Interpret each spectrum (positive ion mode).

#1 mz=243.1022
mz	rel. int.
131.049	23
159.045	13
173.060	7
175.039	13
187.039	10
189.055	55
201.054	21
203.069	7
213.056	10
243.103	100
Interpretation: Ion formula C15H15O3+; adduct and structure open. Likely class: Coumarins and derivatives. Eluted at 244 s.
Assigned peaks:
  243.103 C15H15O3+ (precursor)
  203.069 C12H11O3+
  201.054 C12H9O3+
  189.055 C11H9O3+
  187.039 C11H7O3+
  175.039 C10H7O3+
  173.060 C11H9O2+
  131.049 C9H7O+

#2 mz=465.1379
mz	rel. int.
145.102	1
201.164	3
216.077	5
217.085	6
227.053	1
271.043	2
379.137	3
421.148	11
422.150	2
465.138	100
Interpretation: C20H26NaO11+; most likely C20H26O11 as [M+Na]+. No structure assigned. Eluted at 194 s.
Chance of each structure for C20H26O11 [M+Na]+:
  CC=Cc1cc(OC)c(OC2OC(COC(=O)CC(=O)O)C(O)C(O)C2O)c(OC)c1 (in silico): 18%
  other: 82%
Assigned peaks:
  465.138 C20H26NaO11+ (precursor)
  421.148 C19H26NaO9+
  379.137 C17H24NaO8+
  271.043 C9H12NaO8+
  227.053 C8H12NaO6+
  216.077 C11H13NaO3+•
  201.164 C15H21+
  145.102 C11H13+

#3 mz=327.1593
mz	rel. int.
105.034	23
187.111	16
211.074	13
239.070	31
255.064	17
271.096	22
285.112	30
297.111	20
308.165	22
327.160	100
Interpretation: C20H23O4+; most likely C20H22O4 as [M+H]+. No structure assigned. Eluted at 219 s.
Chance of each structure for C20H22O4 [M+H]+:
  Dentatin, C=CC(C)(C)c1c2c(c(OC)c3ccc(=O)oc13)C=CC(C)(C)O2: 29%
  C=CC(C)(C)c1c(OC)c2c(c3ccc(=O)oc13)OC(C)(C)C=C2: 17%
  other: 54%
Assigned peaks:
  327.160 C20H23O4+ (precursor)
  297.111 C18H17O4+
  285.112 C17H17O4+
  271.096 C16H15O4+
  255.064 C15H11O4+
  239.070 C15H11O3+
  187.111 C13H15O+
  105.034 C7H5O+

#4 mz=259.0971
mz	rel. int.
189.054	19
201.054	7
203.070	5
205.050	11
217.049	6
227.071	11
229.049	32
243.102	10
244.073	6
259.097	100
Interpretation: Ion formula C15H15O4+; adduct and structure open. Eluted at 239 s.
Assigned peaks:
  259.097 C15H15O4+ (precursor)
  244.073 C14H12O4+•
  229.049 C13H9O4+
  227.071 C14H11O3+
  217.049 C12H9O4+
  205.050 C11H9O4+
  203.070 C12H11O3+
  201.054 C12H9O3+
  189.054 C11H9O3+

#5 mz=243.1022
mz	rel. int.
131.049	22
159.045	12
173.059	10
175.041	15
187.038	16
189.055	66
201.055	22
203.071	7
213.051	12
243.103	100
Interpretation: Ion formula C15H15O3+; adduct and structure open. Likely class: Coumarins and derivatives. Eluted at 245 s.
Assigned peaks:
  243.103 C15H15O3+ (precursor)
  203.071 C12H11O3+
  201.055 C12H9O3+
  189.055 C11H9O3+
  187.038 C11H7O3+
  173.059 C11H9O2+
  159.045 C10H7O2+
  131.049 C9H7O+

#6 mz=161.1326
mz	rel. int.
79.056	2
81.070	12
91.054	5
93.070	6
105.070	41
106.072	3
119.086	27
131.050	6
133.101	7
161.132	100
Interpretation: Ion formula C12H17+; adduct and structure open. Eluted at 305 s.
Assigned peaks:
  161.132 C12H17+ (precursor)
  133.101 C10H13+
  119.086 C9H11+
  105.070 C8H9+
  93.070 C7H9+
  91.054 C7H7+
  81.070 C6H9+

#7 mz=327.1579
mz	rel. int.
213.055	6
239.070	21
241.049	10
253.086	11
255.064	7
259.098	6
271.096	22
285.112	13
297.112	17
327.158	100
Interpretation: C20H23O4+; most likely C20H22O4 as [M+H]+. No structure assigned. Eluted at 232 s.
Chance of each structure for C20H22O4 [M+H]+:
  Dentatin, C=CC(C)(C)c1c2c(c(OC)c3ccc(=O)oc13)C=CC(C)(C)O2: 29%
  C=CC(C)(C)c1c(OC)c2c(c3ccc(=O)oc13)OC(C)(C)C=C2: 17%
  other: 54%
Assigned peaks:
  327.158 C20H23O4+ (precursor)
  297.112 C18H17O4+
  285.112 C17H17O4+
  271.096 C16H15O4+
  259.098 C15H15O4+
  253.086 C16H13O3+
  241.049 C14H9O4+
  239.070 C15H11O3+
  213.055 C13H9O3+

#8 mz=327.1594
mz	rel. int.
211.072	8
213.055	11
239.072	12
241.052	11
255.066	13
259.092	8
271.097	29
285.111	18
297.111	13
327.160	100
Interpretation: C20H23O4+; most likely C20H22O4 as [M+H]+. No structure assigned. Eluted at 243 s.
Chance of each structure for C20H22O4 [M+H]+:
  Dentatin, C=CC(C)(C)c1c2c(c(OC)c3ccc(=O)oc13)C=CC(C)(C)O2: 29%
  C=CC(C)(C)c1c(OC)c2c(c3ccc(=O)oc13)OC(C)(C)C=C2: 17%
  other: 54%
Assigned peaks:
  327.160 C20H23O4+ (precursor)
  297.111 C18H17O4+
  285.111 C17H17O4+
  271.097 C16H15O4+
  255.066 C15H11O4+
  213.055 C13H9O3+

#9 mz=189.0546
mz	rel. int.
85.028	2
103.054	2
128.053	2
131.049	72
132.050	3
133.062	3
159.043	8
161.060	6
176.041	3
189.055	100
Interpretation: Ion formula C11H9O3+; adduct and structure open. Eluted at 173 s.
Chance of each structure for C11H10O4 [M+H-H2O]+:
  8-(hydroxymethyl)-7-methoxy-2H-chromen-2-one, COc1ccc2ccc(=O)oc2c1CO: 11%
  other: 89%
Assigned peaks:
  189.055 C11H9O3+ (precursor)
  161.060 C10H9O2+
  159.043 C10H7O2+
  131.049 C9H7O+

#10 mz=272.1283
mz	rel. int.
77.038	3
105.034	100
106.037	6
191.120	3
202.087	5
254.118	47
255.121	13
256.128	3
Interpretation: C16H18NO3+; most likely C16H17NO3 as [M+H]+. No structure assigned. Eluted at 204 s.
Chance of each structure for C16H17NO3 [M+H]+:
  Tembamide, COc1ccc(C(O)CNC(=O)c2ccccc2)cc1: 45%
  [3-[1-hydroxy-2-(methylamino)ethyl]phenyl] benzoate, CNCC(O)c1cccc(OC(=O)c2ccccc2)c1: 4%
  other: 51%
Assigned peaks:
  254.118 C16H16NO2+
  202.087 C12H12NO2+
  105.034 C7H5O+

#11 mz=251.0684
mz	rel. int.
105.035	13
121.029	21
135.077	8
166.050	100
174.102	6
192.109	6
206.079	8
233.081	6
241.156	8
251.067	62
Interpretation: Unknown. Eluted at 201 s.

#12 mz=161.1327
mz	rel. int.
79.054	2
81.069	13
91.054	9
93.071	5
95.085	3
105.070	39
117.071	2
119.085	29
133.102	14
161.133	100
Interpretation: Ion formula C12H17+; adduct and structure open. Eluted at 298 s.
Assigned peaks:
  161.133 C12H17+ (precursor)
  133.102 C10H13+
  119.085 C9H11+
  117.071 C9H9+
  105.070 C8H9+
  95.085 C7H11+
  93.071 C7H9+
  91.054 C7H7+
  81.069 C6H9+
  79.054 C6H7+

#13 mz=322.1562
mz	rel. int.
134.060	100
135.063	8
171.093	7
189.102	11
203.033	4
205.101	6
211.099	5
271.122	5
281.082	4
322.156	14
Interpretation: C19H20N3O2+; most likely C19H19N3O2 as [M+H]+. No structure assigned. Eluted at 281 s.
Chance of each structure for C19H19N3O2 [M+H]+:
  CNc1ccccc1C(=O)N1CCOC(c2cccc(C#N)c2)C1 (in silico): 13%
  other: 87%
Assigned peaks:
  322.156 C19H20N3O2+ (precursor)
  205.101 C16H13+
  189.102 C11H13N2O+
  134.060 C8H8NO+

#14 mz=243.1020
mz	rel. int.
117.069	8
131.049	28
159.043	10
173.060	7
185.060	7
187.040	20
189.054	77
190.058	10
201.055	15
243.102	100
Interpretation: Ion formula C15H15O3+; adduct and structure open. Likely class: Coumarins and derivatives. Eluted at 175 s.
Assigned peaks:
  243.102 C15H15O3+ (precursor)
  201.055 C12H9O3+
  189.054 C11H9O3+
  185.060 C12H9O2+
  173.060 C11H9O2+
  159.043 C10H7O2+
  131.049 C9H7O+

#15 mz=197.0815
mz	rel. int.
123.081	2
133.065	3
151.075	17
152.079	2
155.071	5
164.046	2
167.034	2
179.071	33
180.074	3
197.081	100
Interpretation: Putatively Xanthoxylin (C10H12O4, [M+H]+): COc1cc(O)c(C(C)=O)c(OC)c1. Compound class: Organic oxygen compounds > Organooxygen compounds. Eluted at 291 s.
Assigned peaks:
  197.081 C10H13O4+ (precursor)
  179.071 C10H11O3+
  155.071 C8H11O3+
  151.075 C9H11O2+
  133.065 C9H9O+
  123.081 C8H11O+

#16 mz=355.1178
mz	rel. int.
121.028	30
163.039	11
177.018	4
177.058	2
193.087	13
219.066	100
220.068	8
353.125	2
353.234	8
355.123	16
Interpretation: C20H19O6+; most likely C20H18O6 as [M+H]+. No structure assigned. Eluted at 297 s.
Assigned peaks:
  219.066 C12H11O4+
  193.087 C11H13O3+
  163.039 C9H7O3+
  121.028 C7H5O2+

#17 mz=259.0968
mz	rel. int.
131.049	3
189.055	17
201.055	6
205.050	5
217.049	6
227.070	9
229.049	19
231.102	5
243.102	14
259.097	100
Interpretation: Ion formula C15H15O4+; adduct and structure open. Eluted at 242 s.
Assigned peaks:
  259.097 C15H15O4+ (precursor)
  231.102 C14H15O3+
  229.049 C13H9O4+
  227.070 C14H11O3+
  217.049 C12H9O4+
  205.050 C11H9O4+
  201.055 C12H9O3+
  189.055 C11H9O3+
  131.049 C9H7O+

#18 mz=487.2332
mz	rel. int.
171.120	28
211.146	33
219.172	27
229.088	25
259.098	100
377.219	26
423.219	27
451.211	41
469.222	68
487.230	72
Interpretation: Ion formula C27H35O8+; adduct and structure open. Eluted at 220 s.
Assigned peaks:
  487.230 C27H35O8+ (precursor)
  469.222 C27H33O7+
  451.211 C27H31O6+
  423.219 C26H31O5+
  259.098 C15H15O4+

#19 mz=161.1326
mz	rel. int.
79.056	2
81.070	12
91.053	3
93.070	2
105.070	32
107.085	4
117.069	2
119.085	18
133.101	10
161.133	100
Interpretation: Ion formula C12H17+; adduct and structure open. Eluted at 299 s.
Assigned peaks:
  161.133 C12H17+ (precursor)
  133.101 C10H13+
  119.085 C9H11+
  117.069 C9H9+
  107.085 C8H11+
  105.070 C8H9+
  93.070 C7H9+
  81.070 C6H9+

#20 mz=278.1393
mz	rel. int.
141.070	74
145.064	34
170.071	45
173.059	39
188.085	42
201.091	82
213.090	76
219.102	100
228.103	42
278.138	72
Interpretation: Ion formula C15H20NO4+; adduct and structure open. Eluted at 227 s.
Assigned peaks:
  278.138 C15H20NO4+ (precursor)
  228.103 C14H14NO2+
  219.102 C13H15O3+
  201.091 C13H13O2+
  173.059 C11H9O2+
  145.064 C10H9O+
  141.070 C11H9+

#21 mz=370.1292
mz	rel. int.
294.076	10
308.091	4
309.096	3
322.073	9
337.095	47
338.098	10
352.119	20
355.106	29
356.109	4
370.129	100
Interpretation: C20H20NO6+; most likely C20H19NO6 as [M+H]+. No structure assigned. Eluted at 203 s.
Assigned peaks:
  370.129 C20H20NO6+ (precursor)
  355.106 C19H17NO6+•
  352.119 C20H18NO5+
  337.095 C19H15NO5+•
  322.073 C18H12NO5+
  308.091 C18H14NO4+
  294.076 C17H12NO4+

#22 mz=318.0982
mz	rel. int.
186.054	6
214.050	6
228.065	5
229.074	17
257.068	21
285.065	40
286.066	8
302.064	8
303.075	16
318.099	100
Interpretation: C16H16NO6+; most likely C16H15NO6 as [M+H]+. No structure assigned. Likely class: Quinolines and derivatives. Eluted at 262 s.
Assigned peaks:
  318.099 C16H16NO6+ (precursor)
  303.075 C15H13NO6+•
  285.065 C15H11NO5+•
  257.068 C14H11NO4+•
  229.074 C13H11NO3+•
  228.065 C13H10NO3+
  214.050 C12H8NO3+
  186.054 C11H8NO2+

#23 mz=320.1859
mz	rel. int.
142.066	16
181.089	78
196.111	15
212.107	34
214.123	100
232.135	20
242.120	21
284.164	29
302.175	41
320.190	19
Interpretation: C18H26NO4+; most likely C18H25NO4 as [M+H]+. No structure assigned. Likely class: Indoles and derivatives. Eluted at 187 s.
Assigned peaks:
  302.175 C18H24NO3+
  284.164 C18H22NO2+
  232.135 C14H18NO2+
  214.123 C14H16NO+
  142.066 C10H8N+

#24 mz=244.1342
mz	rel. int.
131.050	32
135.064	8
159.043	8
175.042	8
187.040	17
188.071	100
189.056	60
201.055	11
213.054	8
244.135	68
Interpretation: C15H18NO2+; most likely C15H17NO2 as [M+H]+. No structure assigned. Likely class: Quinolines and derivatives. Eluted at 292 s.
Assigned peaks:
  244.135 C15H18NO2+ (precursor)
  188.071 C11H10NO2+
  131.050 C9H7O+

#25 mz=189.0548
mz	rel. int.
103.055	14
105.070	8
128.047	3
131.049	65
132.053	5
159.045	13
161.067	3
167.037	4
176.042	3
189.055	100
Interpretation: Ion formula C11H9O3+; adduct and structure open. Eluted at 172 s.
Chance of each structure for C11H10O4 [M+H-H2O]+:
  8-(hydroxymethyl)-7-methoxy-2H-chromen-2-one, COc1ccc2ccc(=O)oc2c1CO: 11%
  other: 89%
Assigned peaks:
  189.055 C11H9O3+ (precursor)
  159.045 C10H7O2+
  131.049 C9H7O+
  105.070 C8H9+
  103.055 C8H7+

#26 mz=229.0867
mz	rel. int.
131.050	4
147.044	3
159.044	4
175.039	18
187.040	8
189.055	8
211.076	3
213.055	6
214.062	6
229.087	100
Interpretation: Ion formula C14H13O3+; adduct and structure open. Eluted at 290 s.
Assigned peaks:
  229.087 C14H13O3+ (precursor)
  214.062 C13H10O3+•
  213.055 C13H9O3+
  211.076 C14H11O2+
  189.055 C11H9O3+
  187.040 C11H7O3+
  175.039 C10H7O3+
  159.044 C10H7O2+
  147.044 C9H7O2+
  131.050 C9H7O+

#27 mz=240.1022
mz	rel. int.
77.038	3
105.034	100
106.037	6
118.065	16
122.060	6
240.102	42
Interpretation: C15H14NO2+; most likely C15H13NO2 as [M+H]+. No structure assigned. Eluted at 261 s.
Assigned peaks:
  240.102 C15H14NO2+ (precursor)
  122.060 C7H8NO+
  118.065 C8H8N+
  105.034 C7H5O+

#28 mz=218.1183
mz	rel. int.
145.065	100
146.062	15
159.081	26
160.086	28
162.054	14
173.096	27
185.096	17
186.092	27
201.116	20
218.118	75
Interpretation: C13H16NO2+; most likely C13H15NO2 as [M+H]+. No structure assigned. Eluted at 270 s.
Assigned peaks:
  218.118 C13H16NO2+ (precursor)
  201.116 C13H15NO+•
  186.092 C12H12NO+
  173.096 C12H13O+
  162.054 C9H8NO2+
  159.081 C11H11O+
  145.065 C10H9O+

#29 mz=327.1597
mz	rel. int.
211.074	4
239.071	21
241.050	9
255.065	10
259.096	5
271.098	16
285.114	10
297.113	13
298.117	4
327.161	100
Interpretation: C20H23O4+; most likely C20H22O4 as [M+H]+. No structure assigned. Eluted at 226 s.
Chance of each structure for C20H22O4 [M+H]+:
  Dentatin, C=CC(C)(C)c1c2c(c(OC)c3ccc(=O)oc13)C=CC(C)(C)O2: 29%
  C=CC(C)(C)c1c(OC)c2c(c3ccc(=O)oc13)OC(C)(C)C=C2: 17%
  other: 54%
Assigned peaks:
  327.161 C20H23O4+ (precursor)
  297.113 C18H17O4+
  271.098 C16H15O4+
  259.096 C15H15O4+
  255.065 C15H11O4+
  241.050 C14H9O4+
  239.071 C15H11O3+
  211.074 C14H11O2+

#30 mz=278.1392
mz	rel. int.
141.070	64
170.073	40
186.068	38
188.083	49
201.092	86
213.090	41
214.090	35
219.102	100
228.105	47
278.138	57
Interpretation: Ion formula C15H20NO4+; adduct and structure open. Eluted at 226 s.
Assigned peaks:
  278.138 C15H20NO4+ (precursor)
  219.102 C13H15O3+
  213.090 C14H13O2+
  201.092 C13H13O2+
  188.083 C12H12O2+•
  186.068 C12H10O2+•
  170.073 C12H10O+•
  141.070 C11H9+

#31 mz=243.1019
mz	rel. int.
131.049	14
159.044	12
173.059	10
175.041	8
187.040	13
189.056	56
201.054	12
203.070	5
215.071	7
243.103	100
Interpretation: Ion formula C15H15O3+; adduct and structure open. Likely class: Coumarins and derivatives. Eluted at 242 s.
Assigned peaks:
  243.103 C15H15O3+ (precursor)
  215.071 C13H11O3+
  203.070 C12H11O3+
  201.054 C12H9O3+
  189.056 C11H9O3+
  187.040 C11H7O3+
  173.059 C11H9O2+
  159.044 C10H7O2+
  131.049 C9H7O+

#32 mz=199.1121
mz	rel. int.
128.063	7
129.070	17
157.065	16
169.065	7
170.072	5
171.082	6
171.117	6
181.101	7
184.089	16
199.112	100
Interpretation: Ion formula C14H15O+; adduct and structure open. Eluted at 302 s.
Assigned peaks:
  199.112 C14H15O+ (precursor)
  184.089 C13H12O+•
  181.101 C14H13+
  171.117 C13H15+
  170.072 C12H10O+•
  169.065 C12H9O+
  157.065 C11H9O+
  129.070 C10H9+
  128.063 C10H8+•

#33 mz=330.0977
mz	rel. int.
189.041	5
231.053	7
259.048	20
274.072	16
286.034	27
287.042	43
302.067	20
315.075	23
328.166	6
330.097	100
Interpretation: C17H16NO6+; most likely C17H15NO6 as [M+H]+. No structure assigned. Eluted at 175 s.
Assigned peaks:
  330.097 C17H16NO6+ (precursor)
  315.075 C16H13NO6+•
  302.067 C15H12NO6+
  287.042 C14H9NO6+•
  286.034 C14H8NO6+
  274.072 C14H12NO5+
  259.048 C13H9NO5+•
  231.053 C12H9NO4+•

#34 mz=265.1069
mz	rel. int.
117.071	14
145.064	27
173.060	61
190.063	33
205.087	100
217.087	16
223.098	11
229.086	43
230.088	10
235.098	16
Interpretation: C14H17O5+; most likely C14H16O5 as [M+H]+. No structure assigned. Eluted at 212 s.
Assigned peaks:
  235.098 C13H15O4+
  229.086 C14H13O3+
  223.098 C12H15O4+
  217.087 C13H13O3+
  205.087 C12H13O3+
  190.063 C11H10O3+•
  173.060 C11H9O2+
  145.064 C10H9O+
  117.071 C9H9+

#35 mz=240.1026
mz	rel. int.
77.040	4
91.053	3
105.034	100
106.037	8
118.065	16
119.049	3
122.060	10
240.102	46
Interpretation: C15H14NO2+; most likely C15H13NO2 as [M+H]+. No structure assigned. Eluted at 262 s.
Assigned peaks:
  240.102 C15H14NO2+ (precursor)
  122.060 C7H8NO+
  118.065 C8H8N+
  105.034 C7H5O+

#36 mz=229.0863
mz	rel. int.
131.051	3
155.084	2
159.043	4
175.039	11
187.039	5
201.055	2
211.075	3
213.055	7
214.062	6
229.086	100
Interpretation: Ion formula C14H13O3+; adduct and structure open. Likely class: Coumarins and derivatives. Eluted at 254 s.
Assigned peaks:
  229.086 C14H13O3+ (precursor)
  214.062 C13H10O3+•
  213.055 C13H9O3+
  211.075 C14H11O2+
  201.055 C12H9O3+
  187.039 C11H7O3+
  175.039 C10H7O3+
  159.043 C10H7O2+

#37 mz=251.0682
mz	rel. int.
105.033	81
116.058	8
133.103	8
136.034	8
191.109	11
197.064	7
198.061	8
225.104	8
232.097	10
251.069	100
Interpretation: C14H12NaO3+; most likely C14H12O3 as [M+Na]+. No structure assigned. Another ion of the same compound would help confirm this. Eluted at 186 s.
Assigned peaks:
  251.069 C14H12NaO3+ (precursor)
  105.033 C7H5O+

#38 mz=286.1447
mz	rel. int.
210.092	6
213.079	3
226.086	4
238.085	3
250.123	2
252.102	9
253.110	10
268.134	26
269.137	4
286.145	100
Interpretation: C17H20NO3+; most likely C17H19NO3 as [M+H]+. No structure assigned. Eluted at 195 s.
Assigned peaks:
  286.145 C17H20NO3+ (precursor)
  268.134 C17H18NO2+
  253.110 C16H15NO2+•
  252.102 C16H14NO2+
  250.123 C17H16NO+
  238.085 C15H12NO2+
  226.086 C14H12NO2+
  213.079 C13H11NO2+•
  210.092 C14H12NO+

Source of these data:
Organism or sample type: Citrus sinensis
Instrument: maXis 4G
Preparation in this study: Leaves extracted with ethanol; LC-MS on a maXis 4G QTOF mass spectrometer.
Extract: ethanol
Material: leaf
Method: maXis 4G LC-MS
Study: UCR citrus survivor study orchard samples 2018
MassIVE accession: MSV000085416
